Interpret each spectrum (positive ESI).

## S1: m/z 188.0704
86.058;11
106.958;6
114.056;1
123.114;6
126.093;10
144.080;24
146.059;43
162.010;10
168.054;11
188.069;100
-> The ion is C11H10NO2+. It comes off at 65 s.
Peaks: 188.069 precursor; 146.059 C9H8NO+; 144.080 C10H10N+

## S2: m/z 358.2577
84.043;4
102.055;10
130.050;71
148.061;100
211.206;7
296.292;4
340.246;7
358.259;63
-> [M+H]+ of C19H35NO5; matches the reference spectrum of CCCCCCCCCCCCCC(=O)NC(CCC(=O)O)C(=O)O. The spectrum does not place double bonds or branches. It comes off at 352 s.
Peaks: 358.259 precursor; 340.246 C19H34NO4+; 211.206 C14H27O+; 148.061 C5H10NO4+; 130.050 C5H8NO3+; 102.055 C4H8NO2+; 84.043 C4H6NO+

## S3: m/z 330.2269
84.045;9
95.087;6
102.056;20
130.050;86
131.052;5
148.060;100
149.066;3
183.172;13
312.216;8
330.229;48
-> C17H31NO5, seen as [M+H]+. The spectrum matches glutamate dodecanoic acid, CCCCCCCCCCCC(=O)NC(CCC(=O)O)C(=O)O (MSI level 2). Chain isomers are possible. It comes off at 314 s.
Peaks: 330.229 precursor; 312.216 C17H30NO4+; 148.060 C5H10NO4+; 130.050 C5H8NO3+; 102.056 C4H8NO2+; 95.087 C7H11+; 84.045 C4H6NO+

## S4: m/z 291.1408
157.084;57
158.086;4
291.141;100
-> C11H24NaO7+; most likely C11H24O7 as [M+Na]+. No structure assigned. Class: Glycerolipids. Another ion of the same compound would help confirm this. It comes off at 84 s.
Peaks: 291.141 precursor; 157.084 C6H14NaO3+

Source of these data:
Species: Homo sapiens
Instrument: maXis
Preparation in this study: Skin swabbed with moist swab (50% ethanol), extracted in ethanol-water 1:1, internal standards sulfadimethoxine and sulfachloropyridazine; reverse phase C18, ESI positive, maXis QTOF.
Extract: ethanol-water 1:1
Method: C18 reverse phase, ESI positive, maXis
Clinical group: healthy
Material: facial skin swab
Dataset: Shiseido skin samples
